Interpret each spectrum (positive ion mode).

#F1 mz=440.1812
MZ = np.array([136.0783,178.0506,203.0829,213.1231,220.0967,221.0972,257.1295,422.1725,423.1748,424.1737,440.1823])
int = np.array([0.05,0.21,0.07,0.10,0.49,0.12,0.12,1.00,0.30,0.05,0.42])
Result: Main product ions: 422.1725 C23H24N3O5+, 257.1295 C15H17N2O2+, 220.0967 C12H14NO3+, 178.0506 C9H8NO3+. Ion formula C23H26N3O6+; adduct and structure open. Eluted at 164 s.

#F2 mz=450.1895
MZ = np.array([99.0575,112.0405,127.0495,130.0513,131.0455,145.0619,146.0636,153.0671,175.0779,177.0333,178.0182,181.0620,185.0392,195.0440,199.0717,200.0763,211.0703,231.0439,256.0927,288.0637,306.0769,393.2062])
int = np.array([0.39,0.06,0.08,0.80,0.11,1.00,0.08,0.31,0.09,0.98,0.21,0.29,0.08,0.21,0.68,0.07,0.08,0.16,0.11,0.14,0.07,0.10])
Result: Fragments: 145.0619 C5H9N2O3+, 130.0513 C5H8NO3+. Likely formula C18H31N3O8S ([M+H]+, ion C18H32N3O8S+). Class: Carboxylic acids and derivatives. Eluted at 170 s.

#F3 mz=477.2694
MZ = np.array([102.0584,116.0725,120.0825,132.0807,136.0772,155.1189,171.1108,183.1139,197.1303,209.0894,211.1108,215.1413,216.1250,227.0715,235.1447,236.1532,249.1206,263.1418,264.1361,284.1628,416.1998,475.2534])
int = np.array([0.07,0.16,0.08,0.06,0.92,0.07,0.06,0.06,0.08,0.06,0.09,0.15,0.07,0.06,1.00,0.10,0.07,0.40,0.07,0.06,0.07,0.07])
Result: Assigned ions: 263.1418 C14H19N2O3+, 235.1447 C13H19N2O2+, 197.1303 C10H17N2O2+, 136.0772 C8H10NO+. Likely formula C24H36N4O6 ([M+H]+, ion C24H37N4O6+). Class: Carboxylic acids and derivatives. Eluted at 173 s.
Chance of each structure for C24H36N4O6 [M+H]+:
  19% CC(C)C(NC(=O)C(N)Cc1ccc(O)cc1)C(=O)NC(C(=O)N1CCCC1C(=O)O)C(C)C (in silico)
  81% not listed

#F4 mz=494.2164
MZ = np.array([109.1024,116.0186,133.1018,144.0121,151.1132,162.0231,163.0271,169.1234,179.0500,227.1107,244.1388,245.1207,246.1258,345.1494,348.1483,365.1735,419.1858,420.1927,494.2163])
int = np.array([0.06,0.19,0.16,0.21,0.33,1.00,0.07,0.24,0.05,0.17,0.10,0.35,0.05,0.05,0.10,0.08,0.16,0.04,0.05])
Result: Fragments: 245.1207 C12H21O3S+, 162.0231 C5H8NO3S+. Likely formula C20H35N3O9S ([M+H]+, ion C20H36N3O9S+). Class: Carboxylic acids and derivatives. Eluted at 174 s.
Chance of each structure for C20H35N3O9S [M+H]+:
  18% NC(CCC(=O)NC(CSC(CCCCCCCO)CC(=O)O)C(=O)NCC(=O)O)C(=O)O (in silico)
  82% not listed

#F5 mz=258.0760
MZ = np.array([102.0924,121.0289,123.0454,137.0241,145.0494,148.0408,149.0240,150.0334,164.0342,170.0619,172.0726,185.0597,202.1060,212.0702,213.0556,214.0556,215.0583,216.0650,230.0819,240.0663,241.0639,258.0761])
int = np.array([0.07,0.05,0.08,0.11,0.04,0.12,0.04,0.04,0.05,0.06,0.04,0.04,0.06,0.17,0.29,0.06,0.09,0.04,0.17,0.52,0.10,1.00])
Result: Assigned ions: 240.0663 C14H10NO3+, 230.0819 C13H12NO3+, 213.0556 C13H9O3+. Likely formula C14H11NO4 ([M+H]+, ion C14H12NO4+). Eluted at 193 s.
Chance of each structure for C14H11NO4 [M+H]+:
  15% Clitocybin A, O=C1c2cc(O)cc(O)c2CN1c1ccc(O)cc1
  85% not listed

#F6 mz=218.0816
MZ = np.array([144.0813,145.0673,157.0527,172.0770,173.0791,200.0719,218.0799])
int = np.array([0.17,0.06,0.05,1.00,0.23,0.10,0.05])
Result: Main product ions: 200.0719 C12H10NO2+, 172.0770 C11H10NO+, 144.0813 C10H10N+. Likely formula C12H11NO3 ([M+H]+, ion C12H12NO3+). Eluted at 195 s.

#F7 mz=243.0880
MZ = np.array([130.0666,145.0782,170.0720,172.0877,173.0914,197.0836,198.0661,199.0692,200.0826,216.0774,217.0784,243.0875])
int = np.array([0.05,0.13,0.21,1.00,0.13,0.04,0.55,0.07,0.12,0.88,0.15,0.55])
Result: Neutral losses: CHN (hydrogen cyanide) to 216.0774. lumichrome, C12H10N4O2, [M+H]+, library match (level 2). SMILES Cc1cc2nc3nc(O)nc(O)c3nc2cc1C Stereochemistry is not determined. Compound class: Pteridines and derivatives. Eluted at 200 s.

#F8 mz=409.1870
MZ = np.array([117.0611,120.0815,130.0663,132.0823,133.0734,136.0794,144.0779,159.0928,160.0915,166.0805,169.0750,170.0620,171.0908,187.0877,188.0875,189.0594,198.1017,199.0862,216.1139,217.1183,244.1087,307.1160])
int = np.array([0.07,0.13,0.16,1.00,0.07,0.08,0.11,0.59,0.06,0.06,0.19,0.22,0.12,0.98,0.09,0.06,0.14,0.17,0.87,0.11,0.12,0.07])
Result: Fragment formulas: 187.0877 C11H11N2O+, 132.0823 C9H10N+. Ion formula C22H25N4O4+; adduct and structure open. Class: Carboxylic acids and derivatives. Eluted at 207 s.

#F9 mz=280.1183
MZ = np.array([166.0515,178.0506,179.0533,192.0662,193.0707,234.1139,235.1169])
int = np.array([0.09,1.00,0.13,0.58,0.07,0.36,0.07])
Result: Fragments: 234.1139 C13H16NO3+, 192.0662 C10H10NO3+, 178.0506 C9H8NO3+. Likely formula C14H17NO5 ([M+H]+, ion C14H18NO5+). Class: Carboxylic acids and derivatives. Eluted at 215 s.
Chance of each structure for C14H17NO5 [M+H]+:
  22% CC(C)CC(C(=O)O)N1Cc2c(O)cc(O)cc2C1=O (in silico)
  78% not listed

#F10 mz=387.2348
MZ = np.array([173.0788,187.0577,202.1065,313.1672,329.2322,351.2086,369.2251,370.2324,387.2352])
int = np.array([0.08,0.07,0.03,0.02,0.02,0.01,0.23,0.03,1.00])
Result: Assigned ions: 369.2251 C18H34NaO6+, 187.0577 C6H12NaO5+, 173.0788 C6H14NaO4+. Likely formula C18H36O7 ([M+Na]+, ion C18H36NaO7+). Class: Fatty Acyls. Eluted at 228 s.
Chance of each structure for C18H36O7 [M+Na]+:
  15% [(2R,3R,4R,5S)-2,3,4,5,6-pentahydroxyhexyl] dodecanoate, CCCCCCCCCCCC(=O)OCC(O)C(O)C(O)C(O)CO
  15% CCCCCCCCCCCC(=O)OC(CO)C(O)C(O)C(O)CO
  5% CCCCCCCCCCCC(=O)OC(C(O)CO)C(O)C(O)CO
  65% not listed

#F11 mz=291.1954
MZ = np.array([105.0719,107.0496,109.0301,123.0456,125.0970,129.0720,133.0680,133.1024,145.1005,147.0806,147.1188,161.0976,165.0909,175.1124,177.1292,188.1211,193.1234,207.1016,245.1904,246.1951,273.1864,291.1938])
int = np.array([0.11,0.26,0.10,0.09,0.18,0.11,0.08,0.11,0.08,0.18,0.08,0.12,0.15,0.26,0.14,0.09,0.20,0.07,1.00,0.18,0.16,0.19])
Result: Fragments: 245.1904 C17H25O+, 175.1124 C12H15O+, 107.0496 C7H7O+. Ion formula C18H27O3+; adduct and structure open. Eluted at 328 s.

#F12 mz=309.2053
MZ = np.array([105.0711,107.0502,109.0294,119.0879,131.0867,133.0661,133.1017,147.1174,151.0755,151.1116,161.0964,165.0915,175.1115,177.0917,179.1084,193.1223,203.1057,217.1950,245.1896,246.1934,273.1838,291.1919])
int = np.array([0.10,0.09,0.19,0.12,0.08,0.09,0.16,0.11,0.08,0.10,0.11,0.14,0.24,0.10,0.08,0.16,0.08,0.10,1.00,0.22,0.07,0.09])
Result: Main product ions: 245.1896 C17H25O+, 193.1223 C12H17O2+, 175.1115 C12H15O+, 109.0294 C6H5O2+. Ion formula C18H29O4+; adduct and structure open. Eluted at 329 s.

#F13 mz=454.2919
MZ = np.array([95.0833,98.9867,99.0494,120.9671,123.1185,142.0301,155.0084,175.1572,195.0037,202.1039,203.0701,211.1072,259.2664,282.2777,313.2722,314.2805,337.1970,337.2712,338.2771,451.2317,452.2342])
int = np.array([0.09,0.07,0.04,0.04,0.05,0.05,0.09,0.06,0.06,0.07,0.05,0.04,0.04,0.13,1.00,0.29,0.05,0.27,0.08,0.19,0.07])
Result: lysophosphatidylethanolamine; LPE 16:0; C21H44NO7P; [M+H]+. Eluted at 359 s.

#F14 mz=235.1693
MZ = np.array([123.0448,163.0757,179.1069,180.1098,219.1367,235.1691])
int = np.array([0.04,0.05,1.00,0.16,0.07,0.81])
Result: Assigned ions: 179.1069 C11H15O2+, 163.0757 C10H11O2+, 123.0448 C7H7O2+. Best structure, with high confidence: 3,5-Ditert-butyl-4-hydroxybenzaldehyde, CC(C)(C)c1cc(C=O)cc(C(C)(C)C)c1O (C15H22O2, [M+H]+). Eluted at 363 s.
Chance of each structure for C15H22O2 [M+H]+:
  91% 3,5-Ditert-butyl-4-hydroxybenzaldehyde, CC(C)(C)c1cc(C=O)cc(C(C)(C)C)c1O
  5% 3,5-Di-tert-butylsalicylaldehyde, CC(C)(C)c1cc(C=O)c(O)c(C(C)(C)C)c1
  4% not listed

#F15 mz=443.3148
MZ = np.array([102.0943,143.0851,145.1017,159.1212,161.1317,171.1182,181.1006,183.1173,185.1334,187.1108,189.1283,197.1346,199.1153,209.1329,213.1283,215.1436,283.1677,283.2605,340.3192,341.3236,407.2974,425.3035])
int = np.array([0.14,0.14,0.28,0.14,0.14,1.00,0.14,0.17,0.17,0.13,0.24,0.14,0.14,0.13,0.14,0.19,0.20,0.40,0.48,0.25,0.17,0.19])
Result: Assigned ions: 341.3236 C25H41+, 189.1283 C13H17O+, 171.1182 C13H15+, 145.1017 C11H13+. Ion formula C28H43O4+; adduct and structure open. Eluted at 405 s.

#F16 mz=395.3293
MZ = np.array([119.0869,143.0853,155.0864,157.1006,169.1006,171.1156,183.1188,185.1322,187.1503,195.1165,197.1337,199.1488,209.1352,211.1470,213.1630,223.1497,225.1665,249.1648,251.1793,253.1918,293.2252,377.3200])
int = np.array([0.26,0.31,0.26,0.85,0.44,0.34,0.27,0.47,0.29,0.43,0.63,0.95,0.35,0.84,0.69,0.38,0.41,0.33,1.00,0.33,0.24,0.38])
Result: Fragment formulas: 251.1793 C19H23+, 199.1488 C15H19+, 197.1337 C15H17+, 185.1322 C14H17+, 169.1006 C13H13+, 157.1006 C12H13+. Ion formula C28H43O+; adduct and structure open. Class: Steroids and steroid derivatives. Eluted at 432 s.
Chance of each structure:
  16% Cerevisterol, CC(C)C(C)C=CC(C)C1CCC2C3=CC(O)C4(O)CC(O)CCC4(C)C3CCC21C as [M+H-2H2O]+
  14% ergosta-5,7,22,24(28)-tetraen-3beta-ol, C=C(C=CC(C)C1CCC2C3=CC=C4CC(O)CCC4(C)C3CCC21C)C(C)C as [M+H]+
  6% 2beta,3beta,12alpha-trihydroxyergosta-7,22-diene, CC(C)C(C)C=CC(C)C1CCC2C3=CCC4CC(O)C(O)CC4(C)C3CC(O)C21C as [M+H-2H2O]+
  64% not listed

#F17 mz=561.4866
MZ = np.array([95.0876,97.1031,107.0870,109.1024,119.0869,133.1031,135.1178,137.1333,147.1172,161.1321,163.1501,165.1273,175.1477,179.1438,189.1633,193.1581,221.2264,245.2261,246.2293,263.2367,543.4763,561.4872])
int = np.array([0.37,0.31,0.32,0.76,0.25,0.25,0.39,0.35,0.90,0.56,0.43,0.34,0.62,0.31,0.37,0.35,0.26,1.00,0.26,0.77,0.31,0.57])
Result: Main product ions: 263.2367 C18H31O+, 245.2261 C18H29+, 147.1172 C11H15+, 109.1024 C8H13+. Ion formula C36H65O4+; adduct and structure open. Class: Fatty Acyls. Eluted at 445 s.

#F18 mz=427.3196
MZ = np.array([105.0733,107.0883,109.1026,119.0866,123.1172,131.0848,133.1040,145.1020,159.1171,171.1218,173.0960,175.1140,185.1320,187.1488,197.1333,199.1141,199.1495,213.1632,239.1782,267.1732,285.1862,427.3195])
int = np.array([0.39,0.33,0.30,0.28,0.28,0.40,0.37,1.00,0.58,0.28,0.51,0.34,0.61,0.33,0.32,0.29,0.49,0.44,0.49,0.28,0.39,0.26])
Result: Best ion formula, uncertain: C28H43O3+. Eluted at 449 s.

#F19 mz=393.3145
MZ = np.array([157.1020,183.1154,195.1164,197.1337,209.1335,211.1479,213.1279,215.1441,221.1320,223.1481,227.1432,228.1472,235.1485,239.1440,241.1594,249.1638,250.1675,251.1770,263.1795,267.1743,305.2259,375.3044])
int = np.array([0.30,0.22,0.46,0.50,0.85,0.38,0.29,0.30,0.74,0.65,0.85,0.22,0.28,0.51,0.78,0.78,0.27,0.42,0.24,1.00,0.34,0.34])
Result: Assigned ions: 267.1743 C19H23O+, 209.1335 C16H17+. Best ion formula, uncertain: C28H41O+. Eluted at 456 s.

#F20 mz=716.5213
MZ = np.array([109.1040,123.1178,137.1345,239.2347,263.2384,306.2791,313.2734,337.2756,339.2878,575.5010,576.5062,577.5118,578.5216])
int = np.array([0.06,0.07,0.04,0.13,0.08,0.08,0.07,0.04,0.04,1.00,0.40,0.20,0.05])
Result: Main product ions: 313.2734 C19H37O3+, 306.2791 C20H36NO+, 263.2384 C18H31O+, 123.1178 C9H15+. Lipid: PE 34:2 (C39H74NO8P, [M+H]+). Eluted at 485 s.

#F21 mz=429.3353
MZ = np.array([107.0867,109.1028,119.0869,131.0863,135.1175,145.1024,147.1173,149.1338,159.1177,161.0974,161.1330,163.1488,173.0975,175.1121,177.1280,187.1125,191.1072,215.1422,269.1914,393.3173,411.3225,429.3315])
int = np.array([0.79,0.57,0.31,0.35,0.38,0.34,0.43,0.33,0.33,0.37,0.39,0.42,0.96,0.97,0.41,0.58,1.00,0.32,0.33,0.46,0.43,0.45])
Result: Main product ions: 191.1072 C12H15O2+, 175.1121 C12H15O+, 173.0975 C12H13O+, 107.0867 C8H11+. Likely formula C28H44O3 ([M+H]+, ion C28H45O3+). Class: Steroids and steroid derivatives. Eluted at 486 s.
Chance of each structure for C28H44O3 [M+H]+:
  30% Ergosterol peroxide, CC(C)C(C)C=CC(C)C1CCC2C1(C)CCC1C23C=CC2(CC(O)CCC12C)OO3
  9% CC(C)CC=CC(C)C1CCC2C1(C)CCC1C23C=CC2(CC(C)(O)CCC12C)OO3
  4% CC(C)C(C)C=CC(C)C1CCC2(C)C1CCC1C3(C)CCC(O)CC34C=CC12OO4
  57% not listed

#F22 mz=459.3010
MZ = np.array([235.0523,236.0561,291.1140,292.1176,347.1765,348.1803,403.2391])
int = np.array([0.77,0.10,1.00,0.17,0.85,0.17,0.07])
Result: Assigned ions: 347.1765 C20H28O3P+, 291.1140 C16H20O3P+, 235.0523 C12H12O3P+. Likely formula C28H43O3P ([M+H]+, ion C28H44O3P+). Class: Benzene and substituted derivatives. Eluted at 510 s.
Chance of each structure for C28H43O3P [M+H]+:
  49% bis(2,4-ditert-butylphenyl) hydrogen phosphite, CC(C)(C)c1ccc(OP(O)Oc2ccc(C(C)(C)C)cc2C(C)(C)C)c(C(C)(C)C)c1
  3% bis(3,5-ditert-butylphenyl) hydrogen phosphite, CC(C)(C)c1cc(OP(O)Oc2cc(C(C)(C)C)cc(C(C)(C)C)c2)cc(C(C)(C)C)c1
  3% bis(3,4-ditert-butylphenyl) hydrogen phosphite, CC(C)(C)c1ccc(OP(O)Oc2ccc(C(C)(C)C)c(C(C)(C)C)c2)cc1C(C)(C)C
  45% not listed

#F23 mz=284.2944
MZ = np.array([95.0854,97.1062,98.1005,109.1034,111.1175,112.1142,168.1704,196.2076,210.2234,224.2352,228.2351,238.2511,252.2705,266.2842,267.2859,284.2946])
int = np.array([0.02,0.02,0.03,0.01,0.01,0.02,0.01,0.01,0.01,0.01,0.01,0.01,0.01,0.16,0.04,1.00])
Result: Main product ions: 266.2842 C18H36N+, 95.0854 C7H11+. Likely formula C18H37NO ([M+H]+, ion C18H38NO+). Eluted at 511 s.
Chance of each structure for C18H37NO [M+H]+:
  32% N-octadecylidenehydroxylamine, CCCCCCCCCCCCCCCCCC=NO
  13% N-octadecan-2-ylidenehydroxylamine, CCCCCCCCCCCCCCCCC(C)=NO
  55% not listed

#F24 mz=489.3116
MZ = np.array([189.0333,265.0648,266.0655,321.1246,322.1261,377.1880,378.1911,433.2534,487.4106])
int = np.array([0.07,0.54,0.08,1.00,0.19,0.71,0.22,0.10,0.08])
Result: Likely formula C29H45O4P ([M+H]+, ion C29H46O4P+). Class: Organic phosphoric acids and derivatives. Eluted at 513 s.
Chance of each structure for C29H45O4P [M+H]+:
  30% bis(2,4-ditert-butylphenyl) methyl phosphate, COP(=O)(Oc1ccc(C(C)(C)C)cc1C(C)(C)C)Oc1ccc(C(C)(C)C)cc1C(C)(C)C
  8% Cc1cc(C(C)(C)C)c(OP(=O)(O)Oc2ccc(C(C)(C)C)cc2C(C)(C)C)c(C(C)(C)C)c1 (in silico)
  62% not listed

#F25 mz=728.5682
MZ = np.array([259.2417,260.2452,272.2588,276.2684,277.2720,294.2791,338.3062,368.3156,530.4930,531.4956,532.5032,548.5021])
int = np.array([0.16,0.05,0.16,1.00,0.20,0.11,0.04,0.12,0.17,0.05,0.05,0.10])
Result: Peaks explained: 530.4930 C35H64NO2+, 276.2684 C19H34N+, 272.2588 C16H34NO2+. Lipid HexCer 35:2;O3 (C41H77NO9, [M+H]+); chains and positions are not fixed. Eluted at 525 s.

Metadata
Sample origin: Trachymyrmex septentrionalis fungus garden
Acquired on: maXis
Sample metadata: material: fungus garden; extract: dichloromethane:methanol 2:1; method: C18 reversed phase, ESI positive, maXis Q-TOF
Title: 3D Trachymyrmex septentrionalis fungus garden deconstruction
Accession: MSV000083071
